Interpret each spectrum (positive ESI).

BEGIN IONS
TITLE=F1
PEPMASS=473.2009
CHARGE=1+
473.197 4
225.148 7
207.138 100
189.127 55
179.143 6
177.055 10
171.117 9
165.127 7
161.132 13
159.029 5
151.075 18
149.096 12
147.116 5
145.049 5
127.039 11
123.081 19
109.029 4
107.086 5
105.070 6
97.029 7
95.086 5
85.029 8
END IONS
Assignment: The ion is C22H33O11+. tR 3.5 min.
Peaks:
  85.029 C4H5O2+
  95.086 C7H11+
  97.029 C5H5O2+
  105.070 C8H9+
  107.086 C8H11+
  109.029 C6H5O2+
  123.081 C8H11O+
  127.039 C6H7O3+
  145.049 C6H9O4+
  147.116 C11H15+
  149.096 C10H13O+
  151.075 C9H11O2+
  159.029 C6H7O5+
  161.132 C12H17+
  165.127 C11H17O+
  171.117 C13H15+
  177.055 C10H9O3+
  179.143 C12H19O+
  189.127 C13H17O+
  207.138 C13H19O2+
  225.148 C13H21O3+
  473.197 C22H33O11+ precursor

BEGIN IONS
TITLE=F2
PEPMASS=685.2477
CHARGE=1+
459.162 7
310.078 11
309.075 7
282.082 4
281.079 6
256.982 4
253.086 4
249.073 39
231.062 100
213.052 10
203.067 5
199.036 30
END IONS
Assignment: Unassigned. tR 3.4 min.

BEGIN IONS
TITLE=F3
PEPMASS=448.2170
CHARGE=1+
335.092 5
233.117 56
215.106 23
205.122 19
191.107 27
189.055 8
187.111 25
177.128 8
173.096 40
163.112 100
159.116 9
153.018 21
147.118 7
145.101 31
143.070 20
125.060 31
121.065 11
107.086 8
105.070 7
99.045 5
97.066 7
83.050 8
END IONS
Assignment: C20H34NO10+; most likely C20H30O10 as [M+NH4]+. No structure assigned. tR 3.6 min.
Peaks:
  83.050 C5H7O+
  97.066 C6H9O+
  99.045 C5H7O2+
  105.070 C8H9+
  107.086 C8H11+
  121.065 C8H9O+
  125.060 C7H9O2+
  143.070 C7H11O3+
  145.101 C11H13+
  147.118 C11H15+
  153.018 C7H5O4+
  159.116 C12H15+
  163.112 C11H15O+
  173.096 C12H13O+
  177.128 C12H17O+
  187.111 C13H15O+
  189.055 C11H9O3+
  191.107 C12H15O2+
  205.122 C13H17O2+
  215.106 C14H15O2+
  233.117 C14H17O3+
Chance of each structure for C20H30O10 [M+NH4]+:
  CC(C=CC(=O)O)=CC=CCC(OC1OC(CO)C(O)C(O)C1O)C(C)CC(=O)O, p=0.41
  other, p=0.59

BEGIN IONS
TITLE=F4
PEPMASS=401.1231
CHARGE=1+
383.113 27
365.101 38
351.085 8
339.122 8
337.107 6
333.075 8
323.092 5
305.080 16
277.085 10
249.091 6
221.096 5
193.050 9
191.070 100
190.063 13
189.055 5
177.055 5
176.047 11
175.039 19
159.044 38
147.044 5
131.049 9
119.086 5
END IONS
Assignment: The ion is C21H21O8+. tR 3.8 min.
Peaks:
  119.086 C9H11+
  131.049 C9H7O+
  147.044 C9H7O2+
  159.044 C10H7O2+
  175.039 C10H7O3+
  176.047 C10H8O3+•
  177.055 C10H9O3+
  189.055 C11H9O3+
  190.063 C11H10O3+•
  191.070 C11H11O3+
  193.050 C10H9O4+
  221.096 C16H13O+ (loss of C5H8O7)
  249.091 C17H13O2+ (loss of C4H8O6)
  305.080 C19H13O4+ (loss of C2H8O4)
  323.092 C19H15O5+ (loss of C2H6O3)
  337.107 C20H17O5+ (loss of CH2O2 + H2O)
  339.122 C20H19O5+ (loss of CH2O3)
  365.101 C21H17O6+ (loss of 2 H2O)
  383.113 C21H19O7+ (loss of H2O)

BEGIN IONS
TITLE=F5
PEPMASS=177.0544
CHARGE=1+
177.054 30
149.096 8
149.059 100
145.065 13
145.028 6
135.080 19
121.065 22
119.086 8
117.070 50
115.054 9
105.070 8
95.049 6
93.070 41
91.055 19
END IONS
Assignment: The ion is C10H9O3+. Class: Benzofurans. tR 3.5 min.
Peaks:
  91.055 C7H7+ (loss of C3H2O3)
  93.070 C7H9+ (loss of C3O3)
  95.049 C6H7O+ (loss of C4H2O2)
  105.070 C8H9+ (loss of C2O3)
  115.054 C9H7+ (loss of CH2O3)
  121.065 C8H9O+ (loss of C2O2)
  145.028 C9H5O2+ (loss of CH4O)
  149.059 C9H9O2+ (loss of CO)
  177.054 C10H9O3+ precursor

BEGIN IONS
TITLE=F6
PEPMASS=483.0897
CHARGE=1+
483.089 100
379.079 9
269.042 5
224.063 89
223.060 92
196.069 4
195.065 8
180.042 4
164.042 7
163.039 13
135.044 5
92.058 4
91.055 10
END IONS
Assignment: No confident match or formula. tR 3.5 min.

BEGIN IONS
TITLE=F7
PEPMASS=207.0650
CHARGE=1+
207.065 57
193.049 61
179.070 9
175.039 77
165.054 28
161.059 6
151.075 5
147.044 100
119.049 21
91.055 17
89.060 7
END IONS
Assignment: The ion is C11H11O4+. tR 3.7 min.
Peaks:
  91.055 C7H7+ (loss of C4H4O4)
  119.049 C8H7O+ (loss of C3H4O3)
  147.044 C9H7O2+ (loss of C2H4O2)
  151.075 C9H11O2+ (loss of C2O2)
  161.059 C10H9O2+ (loss of CH2O2)
  165.054 C9H9O3+ (loss of C2H2O)
  175.039 C10H7O3+ (loss of CH4O)
  179.070 C10H11O3+ (loss of CO)
  193.049 C10H9O4+ (loss of CH2)
  207.065 C11H11O4+ precursor

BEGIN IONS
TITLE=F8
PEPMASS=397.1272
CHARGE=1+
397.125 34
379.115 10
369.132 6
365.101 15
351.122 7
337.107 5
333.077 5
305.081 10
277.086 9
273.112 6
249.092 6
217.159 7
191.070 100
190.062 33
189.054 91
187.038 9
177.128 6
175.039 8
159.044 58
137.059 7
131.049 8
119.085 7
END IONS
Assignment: The ion is C22H21O7+. tR 3.7 min.
Peaks:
  119.085 C9H11+
  131.049 C9H7O+
  159.044 C10H7O2+
  175.039 C10H7O3+
  187.038 C11H7O3+
  189.054 C11H9O3+
  190.062 C11H10O3+•
  191.070 C11H11O3+
  249.092 C17H13O2+ (loss of C5H8O5)
  273.112 C16H17O4+ (loss of C6H4O3)
  277.086 C18H13O3+ (loss of C4H8O4)
  305.081 C19H13O4+ (loss of C3H8O3)
  333.077 C20H13O5+ (loss of C2H8O2)
  337.107 C20H17O5+ (loss of C2H4O2)
  351.122 C21H19O5+ (loss of CH2O2)
  397.125 C22H21O7+ precursor
Chance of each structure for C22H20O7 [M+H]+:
  Preussomerin YT2, COC1CCC23Oc4cccc5c4C(Oc4ccc(O)c1c42)(O3)C(OC)CC5=O, p=0.13
  COC(=O)C1=COC2OC3C(=Cc4ccc(C)c(OC)c4)C(=O)OC34C=CC1C24, p=0.03
  other, p=0.84

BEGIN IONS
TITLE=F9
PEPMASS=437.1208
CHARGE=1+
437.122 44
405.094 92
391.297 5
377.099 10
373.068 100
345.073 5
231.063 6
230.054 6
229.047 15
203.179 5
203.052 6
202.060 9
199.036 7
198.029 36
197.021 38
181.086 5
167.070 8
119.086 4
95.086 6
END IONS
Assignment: C22H22NaO8+; most likely C22H22O8 as [M+Na]+. No structure assigned. tR 3.8 min.
Peaks:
  95.086 C7H11+
  119.086 C9H11+
  167.070 C9H11O3+
  181.086 C10H13O3+
  197.021 C10H6NaO3+
  198.029 C10H7NaO3+•
  199.036 C10H8NaO3+
  229.047 C11H10NaO4+
  231.063 C11H12NaO4+
  345.073 C19H14NaO5+ (loss of C3H8O3)
  377.099 C20H18NaO6+ (loss of C2H4O2)
  405.094 C21H18NaO7+ (loss of CH4O)
  437.122 C22H22NaO8+ precursor

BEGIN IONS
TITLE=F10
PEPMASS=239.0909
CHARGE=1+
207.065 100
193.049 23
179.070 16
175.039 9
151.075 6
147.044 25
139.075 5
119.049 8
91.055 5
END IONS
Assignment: C12H15O5+; most likely C12H14O5 as [M+H]+. No structure assigned. tR 3.7 min.
Peaks:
  91.055 C7H7+ (loss of C5H8O5)
  119.049 C8H7O+ (loss of C4H8O4)
  139.075 C8H11O2+ (loss of C4H4O3)
  147.044 C9H7O2+ (loss of C3H8O3)
  151.075 C9H11O2+ (loss of C3H4O3)
  175.039 C10H7O3+ (loss of C2H8O2)
  179.070 C10H11O3+ (loss of C2H4O2)
  193.049 C10H9O4+ (loss of C2H6O)
  207.065 C11H11O4+ (loss of CH4O)
Chance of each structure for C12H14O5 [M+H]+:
  COC(=O)C1=C(C(=O)OC)C2(C)OC1C=C2C, p=0.06
  COC(=O)C1=COC(OC)C2C(C)=CC(=O)C12 (in silico), p=0.04
  CCC12C=CC(O1)C(C(=O)OC)=C2C(=O)OC, p=0.04
  other, p=0.86

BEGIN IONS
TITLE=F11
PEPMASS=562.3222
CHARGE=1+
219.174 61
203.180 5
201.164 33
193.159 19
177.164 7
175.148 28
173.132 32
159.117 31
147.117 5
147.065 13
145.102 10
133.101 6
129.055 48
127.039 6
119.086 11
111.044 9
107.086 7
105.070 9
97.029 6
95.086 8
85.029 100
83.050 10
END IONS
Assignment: C27H48NO11+; most likely C27H44O11 as [M+NH4]+. No structure assigned. tR 3.8 min.
Peaks:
  83.050 C5H7O+
  85.029 C4H5O2+
  95.086 C7H11+
  97.029 C5H5O2+
  105.070 C8H9+
  107.086 C8H11+
  111.044 C6H7O2+
  119.086 C9H11+
  127.039 C6H7O3+
  129.055 C6H9O3+
  133.101 C10H13+
  145.102 C11H13+
  147.065 C6H11O4+
  147.117 C11H15+
  159.117 C12H15+
  173.132 C13H17+
  175.148 C13H19+
  177.164 C13H21+
  193.159 C13H21O+
  201.164 C15H21+
  203.180 C15H23+
  219.174 C15H23O+

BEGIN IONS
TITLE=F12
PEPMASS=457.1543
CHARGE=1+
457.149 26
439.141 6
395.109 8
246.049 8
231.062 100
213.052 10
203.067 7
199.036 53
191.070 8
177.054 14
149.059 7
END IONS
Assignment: No annotation. tR 3.6 min.

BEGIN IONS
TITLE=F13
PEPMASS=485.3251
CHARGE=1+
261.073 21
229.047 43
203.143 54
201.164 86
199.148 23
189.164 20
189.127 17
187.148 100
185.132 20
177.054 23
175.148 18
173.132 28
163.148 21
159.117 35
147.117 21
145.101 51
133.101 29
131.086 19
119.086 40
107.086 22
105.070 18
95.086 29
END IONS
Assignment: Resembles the [M+H]+ spectrum of ilexgeninA (CC1CCC2(C(=O)O)CCC3(C)C(=CCC4C5(C)CCC(O)C(C)(C(=O)O)C5CCC43C)C2C1(C)O, m/z 503.3367); the precursor differs by -H2O. Ion formula C30H45O5+. The link is tentative. tR 3.8 min.
Peaks:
  95.086 C7H11+
  105.070 C8H9+
  107.086 C8H11+
  119.086 C9H11+
  131.086 C10H11+
  133.101 C10H13+
  145.101 C11H13+
  147.117 C11H15+
  159.117 C12H15+
  163.148 C12H19+
  173.132 C13H17+
  175.148 C13H19+
  185.132 C14H17+
  187.148 C14H19+
  189.164 C14H21+
  199.148 C15H19+
  201.164 C15H21+
  203.143 C14H19O+

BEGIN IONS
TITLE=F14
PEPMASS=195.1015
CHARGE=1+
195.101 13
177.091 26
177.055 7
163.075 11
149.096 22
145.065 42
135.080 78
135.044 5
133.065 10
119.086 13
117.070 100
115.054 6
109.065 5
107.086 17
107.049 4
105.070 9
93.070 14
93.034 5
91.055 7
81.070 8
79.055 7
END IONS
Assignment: The ion is C11H15O3+. tR 3.6 min.
Peaks:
  79.055 C6H7+ (loss of C5H8O3)
  81.070 C6H9+ (loss of C5H6O3)
  91.055 C7H7+ (loss of C4H8O3)
  93.034 C6H5O+ (loss of C5H10O2)
  93.070 C7H9+ (loss of C4H6O3)
  105.070 C8H9+ (loss of C3H6O3)
  107.049 C7H7O+ (loss of C4H8O2)
  107.086 C8H11+ (loss of C3H4O3)
  109.065 C7H9O+ (loss of C4H6O2)
  115.054 C9H7+ (loss of C2H8O3)
  117.070 C9H9+ (loss of C2H6O3)
  119.086 C9H11+ (loss of C2H4O3)
  133.065 C9H9O+ (loss of C2H6O2)
  135.044 C8H7O2+ (loss of C3H8O)
  135.080 C9H11O+ (loss of C2H4O2)
  145.065 C10H9O+ (loss of CH6O2)
  149.096 C10H13O+ (loss of CH2O2)
  163.075 C10H11O2+ (loss of CH4O)
  177.091 C11H13O2+ (loss of H2O)
  195.101 C11H15O3+ precursor

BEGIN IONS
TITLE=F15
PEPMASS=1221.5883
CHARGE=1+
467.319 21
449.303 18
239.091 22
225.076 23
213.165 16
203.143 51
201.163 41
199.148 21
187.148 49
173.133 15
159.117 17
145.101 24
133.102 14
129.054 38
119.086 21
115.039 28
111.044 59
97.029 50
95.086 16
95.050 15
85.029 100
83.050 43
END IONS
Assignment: The ion is C58H93O27+. tR 3.8 min.
Peaks:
  83.050 C5H7O+
  85.029 C4H5O2+
  95.050 C6H7O+
  95.086 C7H11+
  97.029 C5H5O2+
  111.044 C6H7O2+
  115.039 C5H7O3+
  119.086 C9H11+
  129.054 C6H9O3+
  133.102 C10H13+
  145.101 C11H13+
  159.117 C12H15+
  173.133 C13H17+
  187.148 C14H19+
  199.148 C15H19+
  201.163 C15H21+
  203.143 C14H19O+
  213.165 C16H21+
  225.076 C11H13O5+
  239.091 C12H15O5+

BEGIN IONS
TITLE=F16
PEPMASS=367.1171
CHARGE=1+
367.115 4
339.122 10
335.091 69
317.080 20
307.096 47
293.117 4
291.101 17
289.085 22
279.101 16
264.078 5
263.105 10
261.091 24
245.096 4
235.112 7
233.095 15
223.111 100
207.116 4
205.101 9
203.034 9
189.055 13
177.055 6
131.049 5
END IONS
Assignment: The ion is C21H19O6+. tR 3.6 min.
Peaks:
  131.049 C9H7O+
  177.055 C10H9O3+ (loss of C11H10O3)
  189.055 C11H9O3+ (loss of C10H10O3)
  203.034 C11H7O4+ (loss of C10H12O2)
  205.101 C16H13+ (loss of C5H6O6)
  207.116 C16H15+ (loss of C5H4O6)
  223.111 C16H15O+ (loss of C5H4O5)
  235.112 C17H15O+ (loss of C4H4O5)
  245.096 C18H13O+ (loss of C3H6O5)
  261.091 C18H13O2+ (loss of C3H6O4)
  291.101 C19H15O3+ (loss of C2H4O3)
  293.117 C19H17O3+ (loss of C2H2O3)
  317.080 C20H13O4+ (loss of CH6O2)
  335.091 C20H15O5+ (loss of CH4O)
  339.122 C20H19O5+ (loss of CO)
  367.115 C21H19O6+ precursor

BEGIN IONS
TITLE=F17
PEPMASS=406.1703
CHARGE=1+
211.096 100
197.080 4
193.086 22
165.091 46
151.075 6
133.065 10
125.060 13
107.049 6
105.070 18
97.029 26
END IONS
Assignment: C17H28NO10+; most likely C17H24O10 as [M+NH4]+. No structure assigned. Class: Prenol lipids. tR 3.4 min.
Peaks:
  97.029 C5H5O2+
  105.070 C8H9+
  107.049 C7H7O+
  125.060 C7H9O2+
  133.065 C9H9O+
  151.075 C9H11O2+
  165.091 C10H13O2+
  193.086 C11H13O3+
  197.080 C10H13O4+
  211.096 C11H15O4+ (loss of C6H13NO6)

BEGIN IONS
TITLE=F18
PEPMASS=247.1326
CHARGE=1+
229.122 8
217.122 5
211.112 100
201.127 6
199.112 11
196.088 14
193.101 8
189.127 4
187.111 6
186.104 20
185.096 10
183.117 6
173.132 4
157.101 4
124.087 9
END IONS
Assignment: The ion is C15H19O3+. tR 3.8 min.
Peaks:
  157.101 C12H13+ (loss of C3H6O3)
  173.132 C13H17+ (loss of C2H2O3)
  183.117 C14H15+ (loss of CH2O2 + H2O)
  185.096 C13H13O+ (loss of C2H6O2)
  186.104 C13H14O+•
  187.111 C13H15O+ (loss of C2H4O2)
  189.127 C13H17O+ (loss of C2H2O2)
  193.101 C15H13+ (loss of 3 H2O)
  196.088 C14H12O+•
  199.112 C14H15O+ (loss of CH4O2)
  201.127 C14H17O+ (loss of CH2O2)
  211.112 C15H15O+ (loss of 2 H2O)
  217.122 C14H17O2+ (loss of CH2O)
  229.122 C15H17O2+ (loss of H2O)

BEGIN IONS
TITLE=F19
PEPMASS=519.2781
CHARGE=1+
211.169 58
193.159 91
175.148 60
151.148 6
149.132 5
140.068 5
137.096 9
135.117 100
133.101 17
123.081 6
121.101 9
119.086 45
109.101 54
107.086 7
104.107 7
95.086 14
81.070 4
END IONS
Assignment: C25H43O11+; most likely C25H42O11 as [M+H]+. No structure assigned. tR 3.5 min.
Peaks:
  81.070 C6H9+
  95.086 C7H11+
  107.086 C8H11+
  109.101 C8H13+
  119.086 C9H11+
  121.101 C9H13+
  123.081 C8H11O+
  133.101 C10H13+
  135.117 C10H15+
  137.096 C9H13O+
  149.132 C11H17+
  151.148 C11H19+
  175.148 C13H19+
  193.159 C13H21O+
  211.169 C13H23O2+

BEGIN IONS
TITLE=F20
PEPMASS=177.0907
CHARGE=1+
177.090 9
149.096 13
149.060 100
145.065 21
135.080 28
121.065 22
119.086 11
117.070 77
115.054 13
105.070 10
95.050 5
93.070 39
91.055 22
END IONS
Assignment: The ion is C11H13O2+. tR 3.5 min.
Peaks:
  91.055 C7H7+ (loss of C4H6O2)
  93.070 C7H9+ (loss of C4H4O2)
  95.050 C6H7O+ (loss of C5H6O)
  105.070 C8H9+ (loss of C3H4O2)
  115.054 C9H7+ (loss of C2H6O2)
  117.070 C9H9+ (loss of C2H4O2)
  119.086 C9H11+ (loss of C2H2O2)
  121.065 C8H9O+ (loss of C3H4O)
  135.080 C9H11O+ (loss of C2H2O)
  145.065 C10H9O+ (loss of CH4O)
  149.060 C9H9O2+ (loss of C2H4)
  149.096 C10H13O+ (loss of CO)
  177.090 C11H13O2+ precursor

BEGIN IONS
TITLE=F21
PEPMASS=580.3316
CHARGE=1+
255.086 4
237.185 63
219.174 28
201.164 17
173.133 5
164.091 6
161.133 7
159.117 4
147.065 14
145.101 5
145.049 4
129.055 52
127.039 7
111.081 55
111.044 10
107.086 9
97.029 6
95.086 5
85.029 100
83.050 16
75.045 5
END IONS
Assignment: C27H50NO12+; most likely C27H46O12 as [M+NH4]+. No structure assigned. tR 3.4 min.
Peaks:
  75.045 C3H7O2+
  83.050 C5H7O+
  85.029 C4H5O2+
  95.086 C7H11+
  97.029 C5H5O2+
  107.086 C8H11+
  111.044 C6H7O2+
  111.081 C7H11O+
  127.039 C6H7O3+
  129.055 C6H9O3+
  145.049 C6H9O4+
  145.101 C11H13+
  147.065 C6H11O4+
  159.117 C12H15+
  161.133 C12H17+
  164.091 C6H14NO4+
  173.133 C13H17+
  201.164 C15H21+
  219.174 C15H23O+
  237.185 C15H25O2+
  255.086 C12H15O6+

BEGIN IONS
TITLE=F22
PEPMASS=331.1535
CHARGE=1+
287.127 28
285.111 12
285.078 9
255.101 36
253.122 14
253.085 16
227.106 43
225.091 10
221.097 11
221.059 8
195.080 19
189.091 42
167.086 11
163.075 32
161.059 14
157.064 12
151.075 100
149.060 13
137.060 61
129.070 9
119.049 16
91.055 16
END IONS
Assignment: The ion is C19H23O5+. tR 3.4 min.
Peaks:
  91.055 C7H7+
  119.049 C8H7O+
  129.070 C10H9+
  137.060 C8H9O2+ (loss of C11H14O3)
  149.060 C9H9O2+ (loss of C10H14O3)
  151.075 C9H11O2+ (loss of C10H12O3)
  157.064 C11H9O+ (loss of C8H14O4)
  161.059 C10H9O2+ (loss of C9H14O3)
  163.075 C10H11O2+ (loss of C9H12O3)
  167.086 C13H11+ (loss of C6H12O5)
  189.091 C12H13O2+ (loss of C7H10O3)
  195.080 C14H11O+ (loss of C5H12O4)
  221.097 C16H13O+ (loss of C3H10O4)
  225.091 C15H13O2+ (loss of C4H10O3)
  227.106 C15H15O2+ (loss of C4H8O3)
  253.122 C17H17O2+ (loss of C2H6O3)
  255.101 C16H15O3+ (loss of C3H8O2)

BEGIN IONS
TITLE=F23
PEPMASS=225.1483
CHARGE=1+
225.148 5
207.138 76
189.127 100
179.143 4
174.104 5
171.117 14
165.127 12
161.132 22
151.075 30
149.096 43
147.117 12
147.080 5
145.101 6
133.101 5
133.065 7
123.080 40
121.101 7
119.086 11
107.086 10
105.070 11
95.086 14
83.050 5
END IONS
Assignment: C13H21O3+; most likely C13H20O3 as [M+H]+. No structure assigned. tR 3.5 min.
Peaks:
  83.050 C5H7O+ (loss of C8H14O2)
  95.086 C7H11+ (loss of C6H10O3)
  105.070 C8H9+ (loss of C5H12O3)
  107.086 C8H11+ (loss of C5H10O3)
  119.086 C9H11+ (loss of C4H10O3)
  121.101 C9H13+ (loss of C4H8O3)
  123.080 C8H11O+ (loss of C5H10O2)
  133.101 C10H13+ (loss of C3H8O3)
  145.101 C11H13+ (loss of C2H8O3)
  147.080 C10H11O+ (loss of C3H10O2)
  147.117 C11H15+ (loss of C2H6O3)
  149.096 C10H13O+ (loss of C3H8O2)
  151.075 C9H11O2+ (loss of C4H10O)
  161.132 C12H17+ (loss of CH2O2 + H2O)
  165.127 C11H17O+ (loss of C2H4O2)
  171.117 C13H15+ (loss of 3 H2O)
  179.143 C12H19O+ (loss of CH2O2)
  189.127 C13H17O+ (loss of 2 H2O)
  207.138 C13H19O2+ (loss of H2O)
  225.148 C13H21O3+ precursor

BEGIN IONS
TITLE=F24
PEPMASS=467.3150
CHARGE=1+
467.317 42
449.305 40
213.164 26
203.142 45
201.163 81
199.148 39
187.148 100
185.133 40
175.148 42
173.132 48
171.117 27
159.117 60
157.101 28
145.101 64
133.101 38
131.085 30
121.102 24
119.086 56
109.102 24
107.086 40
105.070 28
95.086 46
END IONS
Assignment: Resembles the [M+H-H2O]+ spectrum of Asiatic Acid (CC1CCC2(C(=O)O)CCC3(C)C(=CCC4C5(C)CC(O)C(O)C(C)(CO)C5CCC43C)C2C1C, m/z 471.3469); the precursor differs by -H4. That gives C30H43O4+. The formula is firmer than the structure. tR 3.8 min.
Peaks:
  95.086 C7H11+
  105.070 C8H9+
  107.086 C8H11+
  109.102 C8H13+
  119.086 C9H11+
  121.102 C9H13+
  131.085 C10H11+
  133.101 C10H13+
  145.101 C11H13+
  157.101 C12H13+
  159.117 C12H15+
  171.117 C13H15+
  173.132 C13H17+
  175.148 C13H19+
  185.133 C14H17+
  187.148 C14H19+
  199.148 C15H19+
  201.163 C15H21+
  213.164 C16H21+
  449.305 C30H41O3+ (loss of H2O)
  467.317 C30H43O4+ precursor

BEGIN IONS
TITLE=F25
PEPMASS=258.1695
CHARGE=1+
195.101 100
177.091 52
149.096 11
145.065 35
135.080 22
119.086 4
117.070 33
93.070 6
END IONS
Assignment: The ion is C13H24NO4+. tR 3.5 min.
Peaks:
  93.070 C7H9+ (loss of C6H15NO4)
  117.070 C9H9+ (loss of C4H15NO4)
  119.086 C9H11+ (loss of C4H13NO4)
  135.080 C9H11O+ (loss of C4H13NO3)
  145.065 C10H9O+ (loss of C3H15NO3)
  149.096 C10H13O+ (loss of C3H11NO3)
  177.091 C11H13O2+ (loss of C2H11NO2)
  195.101 C11H15O3+ (loss of C2H9NO)

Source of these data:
Sample origin: Stachytarpheta cayennensis
Mass spectrometer: Q Exactive
Extract: methanol-water (4:1)
Material: plant
Latitude and longitude as deposited: 21.59 N, 157.96 W
Method: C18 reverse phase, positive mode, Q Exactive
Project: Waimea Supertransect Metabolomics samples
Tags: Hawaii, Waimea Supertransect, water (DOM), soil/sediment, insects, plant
